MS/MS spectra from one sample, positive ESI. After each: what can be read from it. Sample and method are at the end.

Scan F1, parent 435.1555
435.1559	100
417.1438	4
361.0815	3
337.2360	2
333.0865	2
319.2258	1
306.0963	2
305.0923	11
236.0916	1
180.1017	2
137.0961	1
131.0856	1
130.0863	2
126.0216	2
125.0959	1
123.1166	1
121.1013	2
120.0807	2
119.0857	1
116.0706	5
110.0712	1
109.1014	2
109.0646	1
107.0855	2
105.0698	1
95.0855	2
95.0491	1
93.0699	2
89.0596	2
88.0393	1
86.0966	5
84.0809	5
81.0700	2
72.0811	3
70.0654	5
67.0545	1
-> Ion C19H28N2NaO6S+, likely [M+Na]+ of C19H28N2O6S; structure open. This ion alone may not settle the call. It comes off at 164 s.
Fragment ions: 67.0545 C5H7+ | 70.0654 C4H8N+ | 72.0811 C4H10N+ | 81.0700 C6H9+ | 84.0809 C5H10N+ | 86.0966 C5H12N+ | 88.0393 C3H6NO2+ | 89.0596 C4H9O2+ | 93.0699 C7H9+ | 95.0491 C6H7O+ | 95.0855 C7H11+ | 105.0698 C8H9+ | 107.0855 C8H11+ | 109.0646 C7H9O+ | 109.1014 C8H13+ | 116.0706 C5H10NO2+ | 119.0857 C9H11+ | 120.0807 C8H10N+ | 123.1166 C9H15+ | 125.0959 C8H13O+ | 126.0216 C2H8NO3S+ | 130.0863 C6H12NO2+ | 131.0856 C10H11+ | 137.0961 C9H13O+ | 180.1017 C10H14NO2+ | 236.0916 C12H14NO4+ | 305.0923 C13H18N2NaO3S+ | 333.0865 C14H18N2NaO4S+ | 361.0815 C15H18N2NaO5S+ (loss of C4H10O) | 417.1438 C19H26N2NaO5S+ (loss of H2O) | 435.1559 C19H28N2NaO6S+ precursor

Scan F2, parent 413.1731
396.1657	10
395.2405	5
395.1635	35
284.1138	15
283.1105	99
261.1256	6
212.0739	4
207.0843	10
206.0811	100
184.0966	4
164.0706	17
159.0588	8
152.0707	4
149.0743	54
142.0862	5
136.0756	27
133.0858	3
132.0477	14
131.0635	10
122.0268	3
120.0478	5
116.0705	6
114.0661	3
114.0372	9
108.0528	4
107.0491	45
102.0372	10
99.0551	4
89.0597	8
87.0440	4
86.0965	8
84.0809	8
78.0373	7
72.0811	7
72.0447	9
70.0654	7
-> Ion C19H29N2O6S+, likely [M+H]+ of C19H28N2O6S; structure open. It comes off at 164 s.
Fragment ions: 70.0654 C4H8N+ | 72.0447 C3H6NO+ | 72.0811 C4H10N+ | 78.0373 C2H8NS+ | 84.0809 C5H10N+ | 86.0965 C5H12N+ | 89.0597 C4H9O2+ | 102.0372 C4H8NS+ | 107.0491 C7H7O+ | 114.0372 C5H8NS+ | 116.0705 C5H10NO2+ | 120.0478 C4H10NOS+ | 131.0635 C5H11N2S+ | 132.0477 C5H10NOS+ | 136.0756 C8H10NO+ | 142.0862 C7H12NO2+ | 149.0743 C5H13N2OS+ | 159.0588 C6H11N2OS+ | 164.0706 C9H10NO2+ | 206.0811 C11H12NO3+ | 212.0739 C10H14NO2S+ | 261.1256 C11H21N2O3S+ | 283.1105 C13H19N2O3S+ | 395.1635 C19H27N2O5S+ (loss of H2O)
Ranked candidates for C19H28N2O6S [M+H]+: CC(C)(CO)C(O)C(=O)NCCC(=O)NCCSC(=O)Cc1ccc(O)cc1 (in silico) (0.17) | none of these (0.83)

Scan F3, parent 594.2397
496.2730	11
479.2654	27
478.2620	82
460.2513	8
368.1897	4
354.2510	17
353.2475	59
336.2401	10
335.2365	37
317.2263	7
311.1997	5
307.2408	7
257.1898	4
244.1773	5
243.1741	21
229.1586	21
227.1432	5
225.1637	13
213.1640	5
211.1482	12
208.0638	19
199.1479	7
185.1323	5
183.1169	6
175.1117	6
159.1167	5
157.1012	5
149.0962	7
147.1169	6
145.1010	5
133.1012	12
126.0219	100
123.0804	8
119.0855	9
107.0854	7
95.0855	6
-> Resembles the [M+H]+ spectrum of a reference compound (CC(CCC(=O)NCCS(=O)(=O)O)C1CCC2C3CCC4CC(OS(=O)(=O)O)CCC4(C)C3CC(O)C12C, m/z 580.2609); the precursor differs by +O -H2. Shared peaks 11, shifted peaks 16. So [M+H]+ of C26H43NO10S2. The link is tentative. It comes off at 172 s.
Fragment ions: 107.0854 C8H11+ | 126.0219 C2H8NO3S+ | 147.1169 C11H15+ | 149.0962 C10H13O+ | 159.1167 C12H15+ | 175.1117 C12H15O+ | 208.0638 C7H14NO4S+ | 211.1482 C16H19+ | 213.1640 C16H21+ | 225.1637 C17H21+ | 227.1432 C16H19O+ | 229.1586 C16H21O+ | 243.1741 C17H23O+ | 257.1898 C18H25O+ | 335.2365 C24H31O+ | 353.2475 C24H33O2+

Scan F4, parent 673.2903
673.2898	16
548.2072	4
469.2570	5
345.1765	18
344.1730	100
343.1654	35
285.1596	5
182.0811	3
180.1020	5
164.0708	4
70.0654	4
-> Unknown. It comes off at 173 s.

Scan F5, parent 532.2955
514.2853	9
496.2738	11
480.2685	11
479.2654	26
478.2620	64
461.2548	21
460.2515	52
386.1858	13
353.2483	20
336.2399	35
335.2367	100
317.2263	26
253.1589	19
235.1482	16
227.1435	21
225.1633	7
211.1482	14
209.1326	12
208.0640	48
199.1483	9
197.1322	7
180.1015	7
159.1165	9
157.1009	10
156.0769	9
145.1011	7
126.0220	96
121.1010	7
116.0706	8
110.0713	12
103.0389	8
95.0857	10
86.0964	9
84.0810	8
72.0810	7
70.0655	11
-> Tentative composition C26H46NO8S+. It comes off at 175 s.
Fragment ions: 70.0655 C4H8N+ | 72.0810 C4H10N+ | 84.0810 C5H10N+ | 86.0964 C5H12N+ | 95.0857 C7H11+ | 103.0389 C4H7O3+ | 116.0706 C5H10NO2+ | 126.0220 C2H8NO3S+ | 145.1011 C11H13+ | 157.1009 C12H13+ | 159.1165 C12H15+ | 180.1015 C10H14NO2+ | 197.1322 C15H17+ | 199.1483 C15H19+ | 208.0640 C7H14NO4S+ | 209.1326 C16H17+ | 211.1482 C16H19+ | 225.1633 C17H21+ | 227.1435 C16H19O+ | 235.1482 C18H19+ | 253.1589 C18H21O+ | 317.2263 C24H29+ | 335.2367 C24H31O+ | 386.1858 C15H32NO8S+ | 460.2515 C26H38NO4S+ (loss of H8O4) | 478.2620 C26H40NO5S+ (loss of 3 H2O) | 496.2738 C26H42NO6S+ (loss of 2 H2O) | 514.2853 C26H44NO7S+ (loss of H2O)

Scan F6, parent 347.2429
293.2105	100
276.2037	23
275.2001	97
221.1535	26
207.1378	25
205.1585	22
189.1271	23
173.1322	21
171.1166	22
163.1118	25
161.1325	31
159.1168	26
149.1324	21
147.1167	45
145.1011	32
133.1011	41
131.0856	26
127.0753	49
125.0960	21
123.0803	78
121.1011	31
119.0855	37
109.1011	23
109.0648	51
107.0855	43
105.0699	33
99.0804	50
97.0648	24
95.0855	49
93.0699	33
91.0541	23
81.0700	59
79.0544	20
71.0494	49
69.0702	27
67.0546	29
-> Ion C18H35O6+, likely [M+H]+ of C18H34O6; structure open. Likely class: Fatty Acyls. It comes off at 182 s.
Fragment ions: 67.0546 C5H7+ | 69.0702 C5H9+ | 71.0494 C4H7O+ | 79.0544 C6H7+ | 81.0700 C6H9+ | 91.0541 C7H7+ | 93.0699 C7H9+ | 95.0855 C7H11+ | 97.0648 C6H9O+ | 99.0804 C6H11O+ | 105.0699 C8H9+ | 107.0855 C8H11+ | 109.0648 C7H9O+ | 109.1011 C8H13+ | 119.0855 C9H11+ | 123.0803 C8H11O+ | 125.0960 C8H13O+ | 127.0753 C7H11O2+ | 131.0856 C10H11+ | 145.1011 C11H13+ | 147.1167 C11H15+ | 149.1324 C11H17+ | 159.1168 C12H15+ | 161.1325 C12H17+ | 163.1118 C11H15O+ | 171.1166 C13H15+ | 173.1322 C13H17+ | 189.1271 C13H17O+ | 275.2001 C18H27O2+ (loss of H8O4) | 293.2105 C18H29O3+ (loss of 3 H2O)

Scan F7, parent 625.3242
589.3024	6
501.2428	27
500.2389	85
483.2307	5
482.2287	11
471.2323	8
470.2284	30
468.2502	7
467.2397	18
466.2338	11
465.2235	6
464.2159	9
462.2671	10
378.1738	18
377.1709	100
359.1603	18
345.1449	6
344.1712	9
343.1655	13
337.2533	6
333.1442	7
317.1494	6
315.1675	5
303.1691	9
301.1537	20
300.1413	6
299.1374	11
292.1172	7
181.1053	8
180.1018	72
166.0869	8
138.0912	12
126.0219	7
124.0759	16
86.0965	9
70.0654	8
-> Ion C33H45N4O8+, likely [M+H]+ of C33H44N4O8; structure open. Likely class: Tetrapyrroles and derivatives. It comes off at 187 s.
Fragment ions: 70.0654 C4H8N+ | 86.0965 C5H12N+ | 124.0759 C7H10NO+ | 138.0912 C8H12NO+ | 166.0869 C9H12NO2+ | 180.1018 C10H14NO2+ | 292.1172 C15H18NO5+ | 300.1413 C9H22N3O8+ | 301.1537 C17H21N2O3+ | 303.1691 C17H23N2O3+ | 315.1675 C13H23N4O5+ | 317.1494 C17H21N2O4+ | 333.1442 C17H21N2O5+ | 337.2533 C24H33O+ | 343.1655 C19H23N2O4+ | 344.1712 C16H26NO7+ | 345.1449 C18H21N2O5+ | 359.1603 C19H23N2O5+ | 377.1709 C19H25N2O6+ | 464.2159 C26H30N3O5+ | 470.2284 C25H32N3O6+ | 589.3024 C33H41N4O6+ (loss of 2 H2O)

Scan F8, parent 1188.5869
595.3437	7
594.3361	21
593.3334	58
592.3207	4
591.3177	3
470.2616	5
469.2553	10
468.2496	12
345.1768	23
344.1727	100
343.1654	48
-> No confident match or formula. It comes off at 195 s.

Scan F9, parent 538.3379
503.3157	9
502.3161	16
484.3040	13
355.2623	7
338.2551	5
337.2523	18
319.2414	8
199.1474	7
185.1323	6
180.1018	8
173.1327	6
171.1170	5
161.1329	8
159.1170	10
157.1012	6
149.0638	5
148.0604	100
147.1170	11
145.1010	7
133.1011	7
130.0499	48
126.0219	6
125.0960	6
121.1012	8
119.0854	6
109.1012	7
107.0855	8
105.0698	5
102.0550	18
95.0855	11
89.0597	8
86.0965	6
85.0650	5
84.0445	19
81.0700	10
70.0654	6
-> Ion C29H48NO8+, likely [M+H]+ of C29H47NO8; structure open. Likely class: Steroids and steroid derivatives. It comes off at 204 s.
Fragment ions: 70.0654 C4H8N+ | 81.0700 C6H9+ | 84.0445 C4H6NO+ | 85.0650 C5H9O+ | 86.0965 C5H12N+ | 95.0855 C7H11+ | 102.0550 C4H8NO2+ | 105.0698 C8H9+ | 107.0855 C8H11+ | 109.1012 C8H13+ | 119.0854 C9H11+ | 125.0960 C8H13O+ | 130.0499 C5H8NO3+ | 145.1010 C11H13+ | 147.1170 C11H15+ | 148.0604 C5H10NO4+ | 157.1012 C12H13+ | 159.1170 C12H15+ | 161.1329 C12H17+ | 171.1170 C13H15+ | 173.1327 C13H17+ | 180.1018 C10H14NO2+ | 185.1323 C14H17+ | 199.1474 C15H19+ | 355.2623 C24H35O2+ | 484.3040 C29H42NO5+ (loss of 3 H2O) | 502.3161 C29H44NO6+ (loss of 2 H2O)

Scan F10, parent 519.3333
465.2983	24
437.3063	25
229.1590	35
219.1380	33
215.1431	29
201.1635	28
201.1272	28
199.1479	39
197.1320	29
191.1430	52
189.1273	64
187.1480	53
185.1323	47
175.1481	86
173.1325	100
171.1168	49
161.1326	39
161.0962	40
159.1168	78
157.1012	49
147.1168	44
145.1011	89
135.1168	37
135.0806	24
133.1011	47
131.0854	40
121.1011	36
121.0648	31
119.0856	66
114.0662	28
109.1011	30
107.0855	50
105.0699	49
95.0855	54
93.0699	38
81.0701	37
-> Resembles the [M+H]+ spectrum of Platicodigenin (CC1(C)CCC2(C(=O)O)C(O)CC3(C)C(=CCC4C5(C)CC(O)C(O)C(CO)(CO)C5CCC43C)C2C1, m/z 521.3473); the precursor differs by -H2. (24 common, 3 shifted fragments) So [M+H]+ of C30H46O7. The formula is firmer than the structure. It comes off at 208 s.
Fragment ions: 81.0701 C6H9+ | 93.0699 C7H9+ | 95.0855 C7H11+ | 105.0699 C8H9+ | 107.0855 C8H11+ | 109.1011 C8H13+ | 119.0856 C9H11+ | 131.0854 C10H11+ | 135.1168 C10H15+ | 145.1011 C11H13+ | 147.1168 C11H15+ | 157.1012 C12H13+ | 159.1168 C12H15+ | 161.1326 C12H17+ | 171.1168 C13H15+ | 173.1325 C13H17+ | 175.1481 C13H19+ | 185.1323 C14H17+ | 187.1480 C14H19+ | 197.1320 C15H17+ | 199.1479 C15H19+ | 201.1272 C14H17O+

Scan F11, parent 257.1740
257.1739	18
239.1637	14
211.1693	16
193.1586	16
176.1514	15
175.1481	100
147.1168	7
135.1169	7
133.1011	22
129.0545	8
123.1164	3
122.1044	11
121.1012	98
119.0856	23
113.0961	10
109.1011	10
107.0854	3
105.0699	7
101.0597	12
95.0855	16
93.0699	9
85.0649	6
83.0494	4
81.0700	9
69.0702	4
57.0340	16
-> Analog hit: Dodecanedioic acid | O=C(O)CCCCCCCCCCC(=O)O | [M+H]+ | delta +26.0157 | +C2H2. 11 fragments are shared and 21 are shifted. Likely C14H24O4, observed as [M+H]+. Treat the relationship as a lead only. It comes off at 224 s.
Fragment ions: 57.0340 C3H5O+ | 69.0702 C5H9+ | 81.0700 C6H9+ | 83.0494 C5H7O+ | 85.0649 C5H9O+ | 93.0699 C7H9+ | 95.0855 C7H11+ | 101.0597 C5H9O2+ | 105.0699 C8H9+ | 107.0854 C8H11+ | 109.1011 C8H13+ | 119.0856 C9H11+ | 123.1164 C9H15+ | 135.1169 C10H15+ | 147.1168 C11H15+ | 175.1481 C13H19+ (loss of CH6O4) | 193.1586 C13H21O+ (loss of CH2O2 + H2O) | 211.1693 C13H23O2+ (loss of CH2O2) | 239.1637 C14H23O3+ (loss of H2O) | 257.1739 C14H25O4+ precursor

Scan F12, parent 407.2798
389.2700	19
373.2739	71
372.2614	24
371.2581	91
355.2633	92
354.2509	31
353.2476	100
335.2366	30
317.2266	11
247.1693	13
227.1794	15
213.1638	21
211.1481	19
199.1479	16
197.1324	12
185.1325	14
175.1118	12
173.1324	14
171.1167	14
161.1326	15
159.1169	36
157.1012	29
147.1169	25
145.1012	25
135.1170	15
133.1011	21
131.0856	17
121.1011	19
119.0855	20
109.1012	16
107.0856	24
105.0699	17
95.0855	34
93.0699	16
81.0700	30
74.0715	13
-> Level 3: C24H38O5 | [M+H]+ | CC(CCC(=O)O)C1CCC2C3C(=O)C(O)C4CC(O)CCC4(C)C3CCC12C or isomer. It comes off at 227 s.
Fragment ions: 81.0700 C6H9+ | 93.0699 C7H9+ | 95.0855 C7H11+ | 105.0699 C8H9+ | 107.0856 C8H11+ | 109.1012 C8H13+ | 119.0855 C9H11+ | 131.0856 C10H11+ | 135.1170 C10H15+ | 145.1012 C11H13+ | 147.1169 C11H15+ | 157.1012 C12H13+ | 159.1169 C12H15+ | 161.1326 C12H17+ | 171.1167 C13H15+ | 173.1324 C13H17+ | 175.1118 C12H15O+ | 185.1325 C14H17+ | 197.1324 C15H17+ | 199.1479 C15H19+ | 211.1481 C16H19+ | 317.2266 C24H29+ (loss of H10O5) | 335.2366 C24H31O+ (loss of H8O4) | 353.2476 C24H33O2+ (loss of 3 H2O) | 371.2581 C24H35O3+ (loss of 2 H2O) | 389.2700 C24H37O4+ (loss of H2O)

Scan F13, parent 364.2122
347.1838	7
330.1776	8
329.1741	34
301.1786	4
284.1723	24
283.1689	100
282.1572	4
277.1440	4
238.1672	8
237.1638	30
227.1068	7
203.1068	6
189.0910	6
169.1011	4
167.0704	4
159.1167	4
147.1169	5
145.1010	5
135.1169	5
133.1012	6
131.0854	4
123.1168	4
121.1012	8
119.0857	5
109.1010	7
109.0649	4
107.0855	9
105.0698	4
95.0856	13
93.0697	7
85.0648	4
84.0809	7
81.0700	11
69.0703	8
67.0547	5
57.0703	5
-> Ion C20H30NO5+, likely [M+NH4]+ of C20H26O5; structure open. Likely class: Prenol lipids. It comes off at 229 s.
Fragment ions: 57.0703 C4H9+ | 67.0547 C5H7+ | 69.0703 C5H9+ | 81.0700 C6H9+ | 93.0697 C7H9+ | 95.0856 C7H11+ | 105.0698 C8H9+ | 107.0855 C8H11+ | 109.1010 C8H13+ | 119.0857 C9H11+ | 123.1168 C9H15+ | 135.1169 C10H15+ | 145.1010 C11H13+ | 147.1169 C11H15+ | 159.1167 C12H15+ | 189.0910 C12H13O2+ | 203.1068 C13H15O2+ | 237.1638 C18H21+ | 277.1440 C16H21O4+ (loss of C4H9NO) | 283.1689 C19H23O2+ (loss of CH7NO3) | 329.1741 C20H25O4+ (loss of H2O + NH3) | 347.1838 C20H27O5+ (loss of NH3)
Ranked candidates for C20H26O5 [M+NH4]+: CC(C(=O)O)c1ccc2c(c1)C(O)CC1C(C)(C(=O)O)CCCC21C (in silico) (0.08) | CC(CO)c1ccc2c(c1)C(=O)CC1C(C)(C(=O)O)CCC(O)C21C (0.05) | none of these (0.87)

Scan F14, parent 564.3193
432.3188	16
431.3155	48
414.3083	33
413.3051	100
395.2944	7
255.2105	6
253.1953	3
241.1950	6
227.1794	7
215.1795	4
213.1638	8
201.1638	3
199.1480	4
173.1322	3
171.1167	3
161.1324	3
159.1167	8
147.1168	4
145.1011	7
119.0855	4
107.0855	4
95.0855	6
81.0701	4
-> Ion C27H50NO9S+, likely [M+NH4]+ of C27H46O9S; structure open. Likely class: Steroids and steroid derivatives. It comes off at 230 s.
Fragment ions: 81.0701 C6H9+ | 95.0855 C7H11+ | 145.1011 C11H13+ | 159.1167 C12H15+ | 199.1480 C15H19+ | 213.1638 C16H21+ | 227.1794 C17H23+ | 241.1950 C18H25+ | 255.2105 C19H27+ | 413.3051 C24H45O3S+ | 431.3155 C24H47O4S+

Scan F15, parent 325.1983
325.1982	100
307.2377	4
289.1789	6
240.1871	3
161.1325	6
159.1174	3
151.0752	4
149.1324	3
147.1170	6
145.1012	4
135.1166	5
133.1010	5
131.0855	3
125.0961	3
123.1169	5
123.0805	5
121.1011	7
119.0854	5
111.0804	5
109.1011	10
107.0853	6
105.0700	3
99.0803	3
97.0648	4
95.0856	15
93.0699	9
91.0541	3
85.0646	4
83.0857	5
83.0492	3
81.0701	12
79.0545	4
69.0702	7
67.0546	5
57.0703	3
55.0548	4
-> Ion formula C18H29O5+; adduct and structure open. It comes off at 232 s.
Fragment ions: 55.0548 C4H7+ | 57.0703 C4H9+ | 67.0546 C5H7+ | 69.0702 C5H9+ | 79.0545 C6H7+ | 81.0701 C6H9+ | 83.0492 C5H7O+ | 83.0857 C6H11+ | 85.0646 C5H9O+ | 91.0541 C7H7+ | 93.0699 C7H9+ | 95.0856 C7H11+ | 97.0648 C6H9O+ | 99.0803 C6H11O+ | 105.0700 C8H9+ | 107.0853 C8H11+ | 109.1011 C8H13+ | 111.0804 C7H11O+ | 119.0854 C9H11+ | 123.0805 C8H11O+ | 123.1169 C9H15+ | 125.0961 C8H13O+ | 131.0855 C10H11+ | 135.1166 C10H15+ | 145.1012 C11H13+ | 147.1170 C11H15+ | 149.1324 C11H17+ | 151.0752 C9H11O2+ | 159.1174 C12H15+ | 161.1325 C12H17+ | 289.1789 C18H25O3+ (loss of 2 H2O) | 325.1982 C18H29O5+ precursor

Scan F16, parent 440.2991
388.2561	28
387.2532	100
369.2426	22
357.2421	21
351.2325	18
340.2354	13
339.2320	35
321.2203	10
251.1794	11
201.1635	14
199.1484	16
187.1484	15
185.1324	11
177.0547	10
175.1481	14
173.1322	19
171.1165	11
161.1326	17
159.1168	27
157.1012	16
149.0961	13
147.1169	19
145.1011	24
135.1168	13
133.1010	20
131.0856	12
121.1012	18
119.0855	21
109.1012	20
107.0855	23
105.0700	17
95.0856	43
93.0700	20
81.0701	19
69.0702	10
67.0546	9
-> Tentative composition C24H42NO6+. It comes off at 232 s.
Fragment ions: 67.0546 C5H7+ | 69.0702 C5H9+ | 81.0701 C6H9+ | 93.0700 C7H9+ | 95.0856 C7H11+ | 105.0700 C8H9+ | 107.0855 C8H11+ | 109.1012 C8H13+ | 119.0855 C9H11+ | 131.0856 C10H11+ | 135.1168 C10H15+ | 145.1011 C11H13+ | 147.1169 C11H15+ | 149.0961 C10H13O+ | 157.1012 C12H13+ | 159.1168 C12H15+ | 161.1326 C12H17+ | 171.1165 C13H15+ | 173.1322 C13H17+ | 175.1481 C13H19+ | 177.0547 C10H9O3+ | 185.1324 C14H17+ | 187.1484 C14H19+ | 199.1484 C15H19+ | 201.1635 C15H21+ | 321.2203 C23H29O+ | 339.2320 C23H31O2+ | 351.2325 C24H31O2+ (loss of H11NO4) | 357.2421 C23H33O3+ (loss of CH9NO3) | 369.2426 C24H33O3+ (loss of H9NO3) | 387.2532 C24H35O4+ (loss of 2 H2O + NH3)

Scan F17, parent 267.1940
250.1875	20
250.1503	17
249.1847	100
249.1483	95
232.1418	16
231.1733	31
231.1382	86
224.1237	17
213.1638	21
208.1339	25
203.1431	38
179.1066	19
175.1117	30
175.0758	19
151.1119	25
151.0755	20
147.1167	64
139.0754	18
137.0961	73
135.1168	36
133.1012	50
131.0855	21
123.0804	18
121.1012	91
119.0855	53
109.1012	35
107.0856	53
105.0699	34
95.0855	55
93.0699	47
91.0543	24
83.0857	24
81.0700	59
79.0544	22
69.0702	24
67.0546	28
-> Ion formula C16H27O3+; adduct and structure open. It comes off at 232 s.
Fragment ions: 67.0546 C5H7+ | 69.0702 C5H9+ | 79.0544 C6H7+ | 81.0700 C6H9+ | 83.0857 C6H11+ | 91.0543 C7H7+ | 93.0699 C7H9+ | 95.0855 C7H11+ | 105.0699 C8H9+ | 107.0856 C8H11+ | 109.1012 C8H13+ | 119.0855 C9H11+ | 123.0804 C8H11O+ | 131.0855 C10H11+ | 135.1168 C10H15+ | 137.0961 C9H13O+ | 139.0754 C8H11O2+ | 147.1167 C11H15+ | 151.0755 C9H11O2+ | 151.1119 C10H15O+ | 179.1066 C11H15O2+ (loss of C5H12O) | 203.1431 C14H19O+ (loss of C2H8O2) | 213.1638 C16H21+ (loss of 3 H2O) | 231.1733 C16H23O+ (loss of 2 H2O) | 249.1847 C16H25O2+ (loss of H2O)

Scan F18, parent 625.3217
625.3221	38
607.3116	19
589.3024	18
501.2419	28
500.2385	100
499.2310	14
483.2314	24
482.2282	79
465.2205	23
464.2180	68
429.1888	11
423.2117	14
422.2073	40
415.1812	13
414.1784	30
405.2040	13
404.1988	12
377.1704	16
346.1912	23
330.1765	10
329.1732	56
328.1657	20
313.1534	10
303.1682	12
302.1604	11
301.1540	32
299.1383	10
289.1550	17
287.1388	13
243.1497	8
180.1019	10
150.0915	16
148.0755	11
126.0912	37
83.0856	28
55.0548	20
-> Ion C33H45N4O8+, likely [M+H]+ of C33H44N4O8; structure open. Likely class: Tetrapyrroles and derivatives. It comes off at 233 s.
Fragment ions: 55.0548 C4H7+ | 83.0856 C6H11+ | 126.0912 C7H12NO+ | 148.0755 C9H10NO+ | 150.0915 C9H12NO+ | 180.1019 C10H14NO2+ | 243.1497 C15H19N2O+ | 287.1388 C16H19N2O3+ | 289.1550 C16H21N2O3+ | 299.1383 C17H19N2O3+ | 301.1540 C17H21N2O3+ | 302.1604 C14H24NO6+ | 313.1534 C18H21N2O3+ | 328.1657 C18H22N3O3+ | 346.1912 C22H24N3O+ | 377.1704 C19H25N2O6+ | 404.1988 C24H26N3O3+ | 422.2073 C24H28N3O4+ | 429.1888 C24H29O7+ | 464.2180 C26H30N3O5+ | 482.2282 C26H32N3O6+ | 499.2310 C28H35O8+ | 500.2385 C26H34N3O7+ | 589.3024 C33H41N4O6+ (loss of 2 H2O) | 607.3116 C33H43N4O7+ (loss of H2O) | 625.3221 C33H45N4O8+ precursor

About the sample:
Organism: Mus musculus
MS platform: Q Exactive
Study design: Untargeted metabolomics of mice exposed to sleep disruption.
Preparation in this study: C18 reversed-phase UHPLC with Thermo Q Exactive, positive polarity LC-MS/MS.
Strain: C57BL/6N
Treatment: sleep disruption (group not specified)
Method: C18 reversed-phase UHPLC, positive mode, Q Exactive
Study: ONR MouseStudy
